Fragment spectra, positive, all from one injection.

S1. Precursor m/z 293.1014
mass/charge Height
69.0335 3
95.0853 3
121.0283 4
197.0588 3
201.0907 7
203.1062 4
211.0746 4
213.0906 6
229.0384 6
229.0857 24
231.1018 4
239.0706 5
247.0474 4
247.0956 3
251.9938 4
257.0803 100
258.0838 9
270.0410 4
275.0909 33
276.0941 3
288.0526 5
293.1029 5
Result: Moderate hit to Altenuene, COc1cc(O)c2c(c1)C1=CC(O)C(O)CC1(C)OC2=O; C15H16O6 as [M+H]+. The formula is firmer than the structure. Compound class: Organoheterocyclic compounds > Benzopyrans. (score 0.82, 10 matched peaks). tR 1.1 min.
Peak assignments: 293.1029 C15H17O6+ precursor; 275.0909 C15H15O5+ (H2O lost); 257.0803 C15H13O4+ (2 H2O lost); 239.0706 C15H11O3+ (3 H2O lost); 231.1018 C14H15O3+ (CH2O3 lost); 229.0857 C14H13O3+ (CH2O2 + H2O lost); 213.0906 C14H13O2+ (CH4O4 lost); 211.0746 C14H11O2+ (CH6O4 lost); 203.1062 C13H15O2+ (C2H2O4 lost); 201.0907 C13H13O2+ (C2H4O4 lost); 69.0335 C4H5O+

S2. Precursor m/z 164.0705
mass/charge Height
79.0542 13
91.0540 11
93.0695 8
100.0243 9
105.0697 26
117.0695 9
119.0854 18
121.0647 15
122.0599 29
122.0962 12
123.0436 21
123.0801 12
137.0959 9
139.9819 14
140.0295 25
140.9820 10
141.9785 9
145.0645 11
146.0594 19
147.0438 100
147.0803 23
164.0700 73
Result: Composition C9H10NO2+; not identified further. (p = 0.99). tR 1.1 min.
Peak assignments: 164.0700 C9H10NO2+ precursor; 147.0438 C9H7O2+ (NH3 lost); 146.0594 C9H8NO+ (H2O lost); 123.0436 C7H7O2+ (C2H3N lost); 122.0599 C7H8NO+ (C2H2O lost); 121.0647 C8H9O+ (HNCO lost); 105.0697 C8H9+ (CHNO2 lost); 93.0695 C7H9+ (C2HNO2 lost); 91.0540 C7H7+ (C2H3NO2 lost); 79.0542 C6H7+ (C3H3NO2 lost)
Ranked candidates for C9H9NO2 [M+H]+: 0.21 3-(4-hydroxyphenyl)prop-2-enamide, NC(=O)C=Cc1ccc(O)cc1; 0.79 other

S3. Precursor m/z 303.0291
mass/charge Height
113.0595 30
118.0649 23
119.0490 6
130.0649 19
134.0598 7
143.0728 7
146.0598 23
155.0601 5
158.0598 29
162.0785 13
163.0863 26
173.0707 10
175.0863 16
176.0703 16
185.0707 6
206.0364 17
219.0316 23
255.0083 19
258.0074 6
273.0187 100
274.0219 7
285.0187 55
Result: Ion C12H13Cl2N2O3+, likely [M+H]+ of C12H12Cl2N2O3; structure open. (p = 0.92). tR 1.1 min.
Peak assignments: 285.0187 C12H11Cl2N2O2+ (H2O lost); 273.0187 C11H11Cl2N2O2+ (CH2O lost); 258.0074 C11H10Cl2NO2+ (CH3NO lost); 255.0083 C11H9Cl2N2O+ (CH4O2 lost); 219.0316 C11H8ClN2O+ (CH5ClO2 lost); 206.0364 C11H9ClNO+ (CH4ClNO2 lost); 185.0707 C11H9N2O+; 176.0703 C10H10NO2+; 175.0863 C10H11N2O+; 173.0707 C10H9N2O+; 163.0863 C9H11N2O+; 162.0785 C9H10N2O+•; 158.0598 C10H8NO+; 155.0601 C10H7N2+; 146.0598 C9H8NO+; 134.0598 C8H8NO+; 130.0649 C9H8N+; 119.0490 C8H7O+; 118.0649 C8H8N+; 113.0595 C6H9O2+

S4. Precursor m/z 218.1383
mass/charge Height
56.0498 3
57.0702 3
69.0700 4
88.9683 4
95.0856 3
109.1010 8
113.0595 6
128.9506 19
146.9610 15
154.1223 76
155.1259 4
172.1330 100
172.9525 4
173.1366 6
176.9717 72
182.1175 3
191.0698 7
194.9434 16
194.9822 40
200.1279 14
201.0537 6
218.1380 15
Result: Composition C10H20NO4+; not identified further. Likely class: Carboxylic acids and derivatives. (p = 0.99). tR 1.1 min.
Peak assignments: 218.1380 C10H20NO4+ precursor; 200.1279 C10H18NO3+ (H2O lost); 172.1330 C9H18NO2+ (CH2O2 lost); 154.1223 C9H16NO+ (CH2O2 + H2O lost); 113.0595 C6H9O2+; 109.1010 C8H13+; 69.0700 C5H9+

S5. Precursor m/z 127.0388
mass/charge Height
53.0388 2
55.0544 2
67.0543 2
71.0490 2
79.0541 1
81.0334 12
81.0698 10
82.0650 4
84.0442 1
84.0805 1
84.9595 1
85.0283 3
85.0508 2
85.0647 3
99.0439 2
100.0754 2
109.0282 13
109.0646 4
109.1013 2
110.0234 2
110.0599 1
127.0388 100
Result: Composition C6H7O3+; not identified further. (p = 1.00). tR 1.1 min.
Peak assignments: 127.0388 C6H7O3+ precursor; 109.0282 C6H5O2+ (H2O lost); 99.0439 C5H7O2+ (CO lost); 85.0283 C4H5O2+ (C2H2O lost); 81.0334 C5H5O+ (CH2O2 lost); 71.0490 C4H7O+ (C2O2 lost); 55.0544 C4H7+ (C2O3 lost); 53.0388 C4H5+ (C2H2O3 lost)

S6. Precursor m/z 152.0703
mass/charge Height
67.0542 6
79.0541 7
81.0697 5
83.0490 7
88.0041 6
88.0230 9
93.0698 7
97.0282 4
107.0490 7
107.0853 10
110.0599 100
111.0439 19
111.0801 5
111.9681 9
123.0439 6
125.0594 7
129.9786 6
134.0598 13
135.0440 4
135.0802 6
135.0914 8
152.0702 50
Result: Composition C8H10NO2+; not identified further. (p = 1.00). tR 1.2 min.
Peak assignments: 152.0702 C8H10NO2+ precursor; 135.0440 C8H7O2+ (NH3 lost); 134.0598 C8H8NO+ (H2O lost); 125.0594 C7H9O2+ (HCN lost); 123.0439 C7H7O2+ (CH3N lost); 111.0439 C6H7O2+ (C2H3N lost); 110.0599 C6H8NO+ (C2H2O lost); 107.0490 C7H7O+ (CH3NO lost); 97.0282 C5H5O2+ (C3H5N lost); 93.0698 C7H9+ (CHNO2 lost); 83.0490 C5H7O+ (C3H3NO lost); 81.0697 C6H9+ (C2HNO2 lost); 79.0541 C6H7+ (C2H3NO2 lost); 67.0542 C5H7+ (C3H3NO2 lost)

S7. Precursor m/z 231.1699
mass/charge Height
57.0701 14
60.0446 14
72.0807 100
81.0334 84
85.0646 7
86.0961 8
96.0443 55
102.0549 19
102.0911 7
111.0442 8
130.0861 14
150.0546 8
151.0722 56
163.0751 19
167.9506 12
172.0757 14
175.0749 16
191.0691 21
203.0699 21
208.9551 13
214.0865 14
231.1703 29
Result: Ion C11H23N2O3+, likely [M+H]+ of C11H22N2O3; structure open. Likely class: Carboxylic acids and derivatives. (p = 0.91). tR 1.1 min.
Peak assignments: 231.1703 C11H23N2O3+ precursor; 130.0861 C6H12NO2+; 111.0442 C6H7O2+; 102.0911 C5H12NO+; 102.0549 C4H8NO2+; 96.0443 C5H6NO+; 86.0961 C5H12N+; 85.0646 C5H9O+; 81.0334 C5H5O+; 72.0807 C4H10N+; 60.0446 C2H6NO+; 57.0701 C4H9+

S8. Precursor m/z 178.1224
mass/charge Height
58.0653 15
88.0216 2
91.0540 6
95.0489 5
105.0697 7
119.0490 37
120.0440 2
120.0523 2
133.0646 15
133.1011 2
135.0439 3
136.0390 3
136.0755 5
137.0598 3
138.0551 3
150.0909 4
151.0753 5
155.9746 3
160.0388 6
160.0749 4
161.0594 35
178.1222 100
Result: Composition C11H16NO+; not identified further. (p = 0.96). tR 1.2 min.
Peak assignments: 178.1222 C11H16NO+ precursor; 150.0909 C9H12NO+ (C2H4 lost); 136.0755 C8H10NO+ (C3H6 lost); 133.0646 C9H9O+ (C2H7N lost); 120.0440 C7H6NO+ (C4H10 lost); 119.0490 C8H7O+ (C3H9N lost); 105.0697 C8H9+ (C3H7NO lost); 95.0489 C6H7O+ (C5H9N lost); 91.0540 C7H7+ (C4H9NO lost); 58.0653 C3H8N+
Ranked candidates for C11H16NO [M]+: 0.25 (2-formylphenyl)methyl-trimethylazanium, C[N+](C)(C)Cc1ccccc1C=O; 0.04 trimethyl(phenacyl)azanium, C[N+](C)(C)CC(=O)c1ccccc1; 0.03 (3-formylphenyl)methyl-trimethylazanium, C[N+](C)(C)Cc1cccc(C=O)c1; 0.68 other

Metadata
Organism or sample type: Alternaria
MS platform: Q Exactive
Sample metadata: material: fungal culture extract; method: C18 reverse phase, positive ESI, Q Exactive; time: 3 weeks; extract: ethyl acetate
Study: Chemical and Genetic Fungal Diversity
Keywords: LCMS, ALTERNARIA
